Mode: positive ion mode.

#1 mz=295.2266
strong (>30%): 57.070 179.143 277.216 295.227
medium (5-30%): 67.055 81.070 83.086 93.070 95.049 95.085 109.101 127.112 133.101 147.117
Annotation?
C18H31O3+; most likely C18H30O3 as [M+H]+. No structure assigned. Eluted at 4.8 min.
Annotated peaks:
- 57.070 = C4H9+
- 67.055 = C5H7+
- 81.070 = C6H9+
- 83.086 = C6H11+
- 93.070 = C7H9+
- 95.049 = C6H7O+
- 95.085 = C7H11+
- 109.101 = C8H13+
- 127.112 = C8H15O+
- 133.101 = C10H13+
- 147.117 = C11H15+
- 179.143 = C12H19O+
- 277.216 = C18H29O2+ loss of H2O
- 295.227 = C18H31O3+ (precursor)

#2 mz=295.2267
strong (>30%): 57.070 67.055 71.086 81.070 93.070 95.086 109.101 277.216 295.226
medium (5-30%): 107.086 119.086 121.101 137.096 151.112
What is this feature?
Composition C18H31O3+; not identified further. Eluted at 5.2 min.
Annotated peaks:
- 57.070 = C4H9+
- 67.055 = C5H7+
- 71.086 = C5H11+
- 81.070 = C6H9+
- 93.070 = C7H9+
- 95.086 = C7H11+
- 107.086 = C8H11+
- 109.101 = C8H13+
- 119.086 = C9H11+
- 121.101 = C9H13+
- 137.096 = C9H13O+
- 151.112 = C10H15O+
- 277.216 = C18H29O2+ loss of H2O
- 295.226 = C18H31O3+ (precursor)

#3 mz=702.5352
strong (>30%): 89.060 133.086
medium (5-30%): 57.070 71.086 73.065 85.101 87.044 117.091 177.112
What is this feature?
C35H76NO12+; most likely C35H72O12 as [M+NH4]+. No structure assigned. Likely class: Organooxygen compounds. Eluted at 6.0 min.
Structure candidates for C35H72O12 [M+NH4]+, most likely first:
- CCCCCCCCCCCCCOCCOCCOCCOCCOCCOCCOCCOCCOCCOCCOCCO: 0.30
- CC(C)CCCCCCCCCCOCCOCCOCCOCCOCCOCCOCCOCCOCCOCCOCCO: 0.08
- not listed: 0.62
Annotated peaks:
- 57.070 = C4H9+
- 71.086 = C5H11+
- 73.065 = C4H9O+
- 85.101 = C6H13+
- 87.044 = C4H7O2+
- 89.060 = C4H9O2+
- 117.091 = C6H13O2+
- 133.086 = C6H13O3+
- 177.112 = C8H17O4+

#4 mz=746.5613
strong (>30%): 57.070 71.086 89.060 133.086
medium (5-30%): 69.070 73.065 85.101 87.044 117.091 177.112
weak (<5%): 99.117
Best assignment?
C37H80NO13+; most likely C37H76O13 as [M+NH4]+. No structure assigned. Likely class: Organooxygen compounds. Eluted at 5.7 min.
Structure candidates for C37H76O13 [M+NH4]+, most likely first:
- CCCCCCCCCCCCCOCCOCCOCCOCCOCCOCCOCCOCCOCCOCCOCCOCCO: 0.30
- CC(C)CCCCCCCCCCOCCOCCOCCOCCOCCOCCOCCOCCOCCOCCOCCOCCO: 0.06
- not listed: 0.64
Annotated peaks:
- 57.070 = C4H9+
- 69.070 = C5H9+
- 71.086 = C5H11+
- 73.065 = C4H9O+
- 85.101 = C6H13+
- 87.044 = C4H7O2+
- 89.060 = C4H9O2+
- 99.117 = C7H15+
- 117.091 = C6H13O2+
- 133.086 = C6H13O3+
- 177.112 = C8H17O4+

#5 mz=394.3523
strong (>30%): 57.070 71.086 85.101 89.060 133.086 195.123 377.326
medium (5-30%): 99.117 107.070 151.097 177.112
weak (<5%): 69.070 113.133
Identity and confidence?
C21H48NO5+; most likely C21H44O5 as [M+NH4]+. No structure assigned. Likely class: Organooxygen compounds. Eluted at 5.8 min.
Structure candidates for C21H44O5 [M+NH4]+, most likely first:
- 2-[2-[2-(2-tridecoxyethoxy)ethoxy]ethoxy]ethanol, CCCCCCCCCCCCCOCCOCCOCCOCCO: 0.30
- 2-[2-[2-[2-(11-methyldodecoxy)ethoxy]ethoxy]ethoxy]ethanol, CC(C)CCCCCCCCCCOCCOCCOCCOCCO: 0.05
- not listed: 0.65
Annotated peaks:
- 57.070 = C4H9+
- 69.070 = C5H9+
- 71.086 = C5H11+
- 85.101 = C6H13+
- 99.117 = C7H15+
- 107.070 = C4H11O3+
- 113.133 = C8H17+
- 151.097 = C6H15O4+
- 195.123 = C8H19O5+
- 377.326 = C21H45O5+ loss of NH3

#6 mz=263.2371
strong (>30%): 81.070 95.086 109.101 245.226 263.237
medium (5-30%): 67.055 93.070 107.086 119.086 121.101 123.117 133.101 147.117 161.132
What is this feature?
Composition C18H31O+; not identified further. Likely class: Fatty Acyls. Eluted at 5.3 min.
Annotated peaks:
- 67.055 = C5H7+
- 81.070 = C6H9+
- 93.070 = C7H9+
- 95.086 = C7H11+
- 107.086 = C8H11+
- 109.101 = C8H13+
- 119.086 = C9H11+
- 121.101 = C9H13+
- 123.117 = C9H15+
- 133.101 = C10H13+
- 147.117 = C11H15+
- 161.132 = C12H17+
- 245.226 = C18H29+ loss of H2O
- 263.237 = C18H31O+ (precursor)

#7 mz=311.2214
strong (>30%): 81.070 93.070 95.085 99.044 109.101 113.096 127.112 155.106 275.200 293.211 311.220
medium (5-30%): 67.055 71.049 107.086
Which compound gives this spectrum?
Composition C18H31O4+; not identified further. Eluted at 4.5 min.
Annotated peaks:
- 67.055 = C5H7+
- 71.049 = C4H7O+
- 81.070 = C6H9+
- 93.070 = C7H9+
- 95.085 = C7H11+
- 99.044 = C5H7O2+
- 107.086 = C8H11+
- 109.101 = C8H13+
- 113.096 = C7H13O+
- 127.112 = C8H15O+
- 155.106 = C9H15O2+
- 275.200 = C18H27O2+ loss of 2 H2O
- 293.211 = C18H29O3+ loss of H2O
- 311.220 = C18H31O4+ (precursor)

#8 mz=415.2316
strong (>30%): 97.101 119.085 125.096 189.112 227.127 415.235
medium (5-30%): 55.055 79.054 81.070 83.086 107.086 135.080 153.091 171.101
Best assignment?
Composition C21H35O8+; not identified further. Eluted at 4.6 min.
Annotated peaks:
- 55.055 = C4H7+
- 79.054 = C6H7+
- 81.070 = C6H9+
- 83.086 = C6H11+
- 97.101 = C7H13+
- 107.086 = C8H11+
- 119.085 = C9H11+
- 125.096 = C8H13O+
- 135.080 = C9H11O+
- 153.091 = C9H13O2+
- 171.101 = C9H15O3+
- 189.112 = C9H17O4+
- 227.127 = C12H19O4+
- 415.235 = C21H35O8+ (precursor)

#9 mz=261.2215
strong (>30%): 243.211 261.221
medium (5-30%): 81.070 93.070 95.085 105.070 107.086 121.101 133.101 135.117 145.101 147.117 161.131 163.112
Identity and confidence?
Composition C18H29O+; not identified further. Eluted at 5.1 min.
Annotated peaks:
- 81.070 = C6H9+
- 93.070 = C7H9+
- 95.085 = C7H11+
- 105.070 = C8H9+
- 107.086 = C8H11+
- 121.101 = C9H13+
- 133.101 = C10H13+
- 135.117 = C10H15+
- 145.101 = C11H13+
- 147.117 = C11H15+
- 163.112 = C11H15O+ loss of C7H14
- 243.211 = C18H27+ loss of H2O
- 261.221 = C18H29O+ (precursor)

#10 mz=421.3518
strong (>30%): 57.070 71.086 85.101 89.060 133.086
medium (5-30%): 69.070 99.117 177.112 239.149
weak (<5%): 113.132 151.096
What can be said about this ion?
C23H49O6+; most likely C23H48O6 as [M+H]+. No structure assigned. Eluted at 5.8 min.
Structure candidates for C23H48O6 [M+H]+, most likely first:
- 2-[2-[2-[2-(2-tridecoxyethoxy)ethoxy]ethoxy]ethoxy]ethanol, CCCCCCCCCCCCCOCCOCCOCCOCCOCCO: 0.48
- not listed: 0.52
Annotated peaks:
- 57.070 = C4H9+
- 69.070 = C5H9+
- 71.086 = C5H11+
- 85.101 = C6H13+
- 99.117 = C7H15+
- 113.132 = C8H17+
- 151.096 = C6H15O4+
- 239.149 = C10H23O6+

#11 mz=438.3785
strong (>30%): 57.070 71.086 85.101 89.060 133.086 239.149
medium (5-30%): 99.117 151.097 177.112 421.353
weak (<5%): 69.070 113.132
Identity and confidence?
C23H52NO6+; most likely C23H48O6 as [M+NH4]+. No structure assigned. Eluted at 5.9 min.
Structure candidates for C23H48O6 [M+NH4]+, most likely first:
- 2-[2-[2-[2-(2-tridecoxyethoxy)ethoxy]ethoxy]ethoxy]ethanol, CCCCCCCCCCCCCOCCOCCOCCOCCOCCO: 0.30
- not listed: 0.70
Annotated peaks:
- 57.070 = C4H9+
- 69.070 = C5H9+
- 71.086 = C5H11+
- 85.101 = C6H13+
- 99.117 = C7H15+
- 113.132 = C8H17+
- 151.097 = C6H15O4+
- 239.149 = C10H23O6+
- 421.353 = C23H49O6+ loss of NH3

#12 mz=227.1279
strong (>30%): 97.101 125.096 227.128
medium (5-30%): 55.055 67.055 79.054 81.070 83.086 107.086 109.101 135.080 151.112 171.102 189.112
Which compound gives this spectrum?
Composition C12H19O4+; not identified further. Possibly formed in the source. Eluted at 5.0 min.
Annotated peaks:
- 55.055 = C4H7+
- 67.055 = C5H7+
- 79.054 = C6H7+
- 81.070 = C6H9+
- 83.086 = C6H11+
- 97.101 = C7H13+
- 107.086 = C8H11+
- 109.101 = C8H13+
- 125.096 = C8H13O+
- 135.080 = C9H11O+ loss of C3H8O3
- 151.112 = C10H15O+ loss of C2H4O3
- 171.102 = C9H15O3+ loss of C3H4O
- 189.112 = C9H17O4+ loss of C3H2
- 227.128 = C12H19O4+ (precursor)

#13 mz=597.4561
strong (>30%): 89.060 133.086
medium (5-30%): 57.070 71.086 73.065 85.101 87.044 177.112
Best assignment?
Composition C31H65O10+; not identified further. Eluted at 6.1 min.
Annotated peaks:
- 57.070 = C4H9+
- 71.086 = C5H11+
- 73.065 = C4H9O+
- 85.101 = C6H13+
- 87.044 = C4H7O2+
- 89.060 = C4H9O2+
- 133.086 = C6H13O3+
- 177.112 = C8H17O4+

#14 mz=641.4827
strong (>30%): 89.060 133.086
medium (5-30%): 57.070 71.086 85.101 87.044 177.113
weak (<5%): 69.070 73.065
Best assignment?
C33H69O11+; most likely C33H68O11 as [M+H]+. No structure assigned. Likely class: Organooxygen compounds. Eluted at 6.0 min.
Structure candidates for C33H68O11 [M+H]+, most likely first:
- C13-Alcohol-10-ethoxylate, CCCCCCCCCCCCCOCCOCCOCCOCCOCCOCCOCCOCCOCCOCCO: 0.30
- CC(C)CCCCCCCCCCOCCOCCOCCOCCOCCOCCOCCOCCOCCOCCO: 0.07
- not listed: 0.63
Annotated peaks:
- 57.070 = C4H9+
- 69.070 = C5H9+
- 71.086 = C5H11+
- 73.065 = C4H9O+
- 85.101 = C6H13+
- 87.044 = C4H7O2+
- 89.060 = C4H9O2+
- 133.086 = C6H13O3+
- 177.113 = C8H17O4+

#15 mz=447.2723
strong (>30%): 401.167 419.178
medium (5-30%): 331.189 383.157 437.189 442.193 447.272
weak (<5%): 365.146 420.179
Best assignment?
Not annotated. Eluted at 5.2 min.

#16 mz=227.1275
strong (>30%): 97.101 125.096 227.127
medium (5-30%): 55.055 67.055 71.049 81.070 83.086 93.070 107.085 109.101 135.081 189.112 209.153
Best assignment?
Composition C12H19O4+; not identified further. Possibly formed in the source. Eluted at 4.6 min.
Annotated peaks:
- 55.055 = C4H7+
- 67.055 = C5H7+
- 71.049 = C4H7O+
- 81.070 = C6H9+
- 83.086 = C6H11+
- 93.070 = C7H9+
- 97.101 = C7H13+
- 107.085 = C8H11+
- 109.101 = C8H13+
- 125.096 = C8H13O+
- 135.081 = C9H11O+ loss of C3H8O3
- 189.112 = C9H17O4+ loss of C3H2
- 227.127 = C12H19O4+ (precursor)

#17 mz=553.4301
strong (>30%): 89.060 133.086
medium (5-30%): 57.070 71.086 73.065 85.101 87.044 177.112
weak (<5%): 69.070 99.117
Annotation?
Composition C29H61O9+; not identified further. Likely class: Organooxygen compounds. Eluted at 6.1 min.
Annotated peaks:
- 57.070 = C4H9+
- 69.070 = C5H9+
- 71.086 = C5H11+
- 73.065 = C4H9O+
- 85.101 = C6H13+
- 87.044 = C4H7O2+
- 89.060 = C4H9O2+
- 99.117 = C7H15+
- 133.086 = C6H13O3+
- 177.112 = C8H17O4+

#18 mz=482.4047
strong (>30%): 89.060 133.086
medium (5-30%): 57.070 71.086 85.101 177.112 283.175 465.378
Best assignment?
C25H56NO7+; most likely C25H52O7 as [M+NH4]+. No structure assigned. Likely class: Organooxygen compounds. Eluted at 6.1 min.
Structure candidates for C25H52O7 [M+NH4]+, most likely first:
- CCCCCCCCCCCCCOCCOCCOCCOCCOCCOCCO: 0.30
- CC(C)CCCCCCCCCCOCCOCCOCCOCCOCCOCCO: 0.11
- not listed: 0.59
Annotated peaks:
- 57.070 = C4H9+
- 71.086 = C5H11+
- 85.101 = C6H13+
- 283.175 = C12H27O7+
- 465.378 = C25H53O7+ loss of NH3

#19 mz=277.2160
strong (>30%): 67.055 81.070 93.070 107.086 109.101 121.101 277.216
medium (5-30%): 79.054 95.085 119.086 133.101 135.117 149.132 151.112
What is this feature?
Composition C18H29O2+; not identified further. Likely class: Fatty Acyls. Eluted at 4.5 min.
Annotated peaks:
- 67.055 = C5H7+
- 79.054 = C6H7+
- 81.070 = C6H9+
- 93.070 = C7H9+
- 95.085 = C7H11+
- 107.086 = C8H11+
- 109.101 = C8H13+
- 119.086 = C9H11+
- 121.101 = C9H13+
- 133.101 = C10H13+
- 135.117 = C10H15+
- 149.132 = C11H17+
- 151.112 = C10H15O+
- 277.216 = C18H29O2+ (precursor)

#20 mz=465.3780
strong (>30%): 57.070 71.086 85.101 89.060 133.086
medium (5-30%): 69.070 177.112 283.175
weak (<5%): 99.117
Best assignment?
C25H53O7+; most likely C25H52O7 as [M+H]+. No structure assigned. Eluted at 5.8 min.
Structure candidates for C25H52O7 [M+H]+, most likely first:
- CCCCCCCCCCCCCOCCOCCOCCOCCOCCOCCO: 0.30
- CC(C)CCCCCCCCCCOCCOCCOCCOCCOCCOCCO: 0.12
- not listed: 0.58
Annotated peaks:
- 57.070 = C4H9+
- 69.070 = C5H9+
- 71.086 = C5H11+
- 85.101 = C6H13+
- 99.117 = C7H15+
- 283.175 = C12H27O7+

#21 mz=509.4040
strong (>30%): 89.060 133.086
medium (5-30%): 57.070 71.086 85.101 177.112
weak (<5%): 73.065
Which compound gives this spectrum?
C27H57O8+; most likely C27H56O8 as [M+H]+. No structure assigned. Eluted at 6.1 min.
Structure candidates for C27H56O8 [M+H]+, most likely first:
- CCCCCCCCCCCCCOCCOCCOCCOCCOCCOCCOCCO: 0.30
- CC(C)CCCCCCCCCCOCCOCCOCCOCCOCCOCCOCCO: 0.10
- not listed: 0.60
Annotated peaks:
- 57.070 = C4H9+
- 71.086 = C5H11+
- 73.065 = C4H9O+
- 85.101 = C6H13+

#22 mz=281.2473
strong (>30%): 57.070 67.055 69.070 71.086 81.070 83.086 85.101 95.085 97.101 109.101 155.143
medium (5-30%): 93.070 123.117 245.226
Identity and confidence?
Composition C18H33O2+; not identified further. Eluted at 5.9 min.
Annotated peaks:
- 57.070 = C4H9+
- 67.055 = C5H7+
- 69.070 = C5H9+
- 71.086 = C5H11+
- 81.070 = C6H9+
- 83.086 = C6H11+
- 85.101 = C6H13+
- 93.070 = C7H9+
- 95.085 = C7H11+
- 97.101 = C7H13+
- 109.101 = C8H13+
- 123.117 = C9H15+
- 155.143 = C10H19O+
- 245.226 = C18H29+ loss of 2 H2O

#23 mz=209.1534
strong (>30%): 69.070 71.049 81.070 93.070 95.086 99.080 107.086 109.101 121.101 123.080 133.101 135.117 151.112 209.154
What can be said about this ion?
Composition C13H21O2+; not identified further. Eluted at 4.8 min.
Annotated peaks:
- 69.070 = C5H9+
- 71.049 = C4H7O+
- 81.070 = C6H9+
- 93.070 = C7H9+
- 95.086 = C7H11+
- 99.080 = C6H11O+
- 107.086 = C8H11+
- 109.101 = C8H13+
- 121.101 = C9H13+ loss of C4H8O2
- 123.080 = C8H11O+ loss of C5H10O
- 133.101 = C10H13+ loss of C3H8O2
- 135.117 = C10H15+ loss of C3H6O2
- 151.112 = C10H15O+ loss of C3H6O
- 209.154 = C13H21O2+ (precursor)

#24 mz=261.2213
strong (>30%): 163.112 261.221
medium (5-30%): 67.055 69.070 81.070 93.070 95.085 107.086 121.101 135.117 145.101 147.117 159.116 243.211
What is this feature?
Composition C18H29O+; not identified further. Eluted at 4.8 min.
Annotated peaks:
- 67.055 = C5H7+
- 69.070 = C5H9+
- 81.070 = C6H9+
- 93.070 = C7H9+
- 95.085 = C7H11+
- 107.086 = C8H11+
- 121.101 = C9H13+
- 135.117 = C10H15+
- 145.101 = C11H13+
- 147.117 = C11H15+
- 159.116 = C12H15+
- 163.112 = C11H15O+ loss of C7H14
- 243.211 = C18H27+ loss of H2O
- 261.221 = C18H29O+ (precursor)

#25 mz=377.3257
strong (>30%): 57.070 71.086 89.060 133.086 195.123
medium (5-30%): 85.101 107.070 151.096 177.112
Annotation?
Composition C21H45O5+; not identified further. Likely class: Organooxygen compounds. Eluted at 6.0 min.
Annotated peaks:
- 57.070 = C4H9+
- 71.086 = C5H11+
- 85.101 = C6H13+
- 107.070 = C4H11O3+
- 151.096 = C6H15O4+
- 195.123 = C8H19O5+

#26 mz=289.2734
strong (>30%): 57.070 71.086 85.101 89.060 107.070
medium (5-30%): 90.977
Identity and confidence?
C17H37O3+; most likely C17H36O3 as [M+H]+. No structure assigned. Likely class: Organooxygen compounds. Eluted at 6.1 min.
Structure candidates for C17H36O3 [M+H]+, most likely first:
- 2-(2-tridecoxyethoxy)ethanol, CCCCCCCCCCCCCOCCOCCO: 0.27
- not listed: 0.73
Annotated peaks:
- 57.070 = C4H9+
- 71.086 = C5H11+
- 85.101 = C6H13+
- 107.070 = C4H11O3+

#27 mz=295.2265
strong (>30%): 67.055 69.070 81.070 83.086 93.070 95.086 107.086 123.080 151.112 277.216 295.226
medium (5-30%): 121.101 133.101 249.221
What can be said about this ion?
Composition C18H31O3+; not identified further. Eluted at 5.5 min.
Annotated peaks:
- 67.055 = C5H7+
- 69.070 = C5H9+
- 81.070 = C6H9+
- 83.086 = C6H11+
- 93.070 = C7H9+
- 95.086 = C7H11+
- 107.086 = C8H11+
- 121.101 = C9H13+
- 123.080 = C8H11O+
- 133.101 = C10H13+
- 151.112 = C10H15O+
- 249.221 = C17H29O+ loss of CH2O2
- 277.216 = C18H29O2+ loss of H2O
- 295.226 = C18H31O3+ (precursor)

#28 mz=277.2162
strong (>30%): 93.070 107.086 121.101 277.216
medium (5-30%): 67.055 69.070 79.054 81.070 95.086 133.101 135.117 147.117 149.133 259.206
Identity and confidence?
Composition C18H29O2+; not identified further. Eluted at 5.2 min.
Annotated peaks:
- 67.055 = C5H7+
- 69.070 = C5H9+
- 79.054 = C6H7+
- 81.070 = C6H9+
- 93.070 = C7H9+
- 95.086 = C7H11+
- 107.086 = C8H11+
- 121.101 = C9H13+
- 133.101 = C10H13+
- 135.117 = C10H15+
- 147.117 = C11H15+
- 149.133 = C11H17+
- 259.206 = C18H27O+ loss of H2O
- 277.216 = C18H29O2+ (precursor)

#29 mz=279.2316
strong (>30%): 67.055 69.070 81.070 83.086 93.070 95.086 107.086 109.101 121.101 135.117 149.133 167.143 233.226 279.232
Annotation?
Composition C18H31O2+; not identified further. Likely class: Fatty Acyls. Eluted at 5.8 min.
Annotated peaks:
- 67.055 = C5H7+
- 69.070 = C5H9+
- 81.070 = C6H9+
- 83.086 = C6H11+
- 93.070 = C7H9+
- 95.086 = C7H11+
- 107.086 = C8H11+
- 109.101 = C8H13+
- 121.101 = C9H13+
- 135.117 = C10H15+
- 149.133 = C11H17+
- 167.143 = C11H19O+
- 233.226 = C17H29+ loss of CH2O2
- 279.232 = C18H31O2+ (precursor)

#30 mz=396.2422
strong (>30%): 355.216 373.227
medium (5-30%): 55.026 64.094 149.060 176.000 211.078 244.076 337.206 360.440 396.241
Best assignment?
No confident match or formula. Eluted at 5.0 min.

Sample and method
Sample origin: Homo sapiens
Mass spectrometer: Q Exactive
Study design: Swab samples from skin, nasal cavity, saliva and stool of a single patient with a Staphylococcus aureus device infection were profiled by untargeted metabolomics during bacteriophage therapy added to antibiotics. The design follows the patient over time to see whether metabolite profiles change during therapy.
Run details: treatment: bacteriophage therapy with antibiotics; extract: ethanol-water (1:1); clinical group: Staphylococcus aureus device infection; material: nasal cavity swab; time: day 19; method: C18 reverse phase, positive ESI, Q Exactive
Project: Bacteriophage
Tags: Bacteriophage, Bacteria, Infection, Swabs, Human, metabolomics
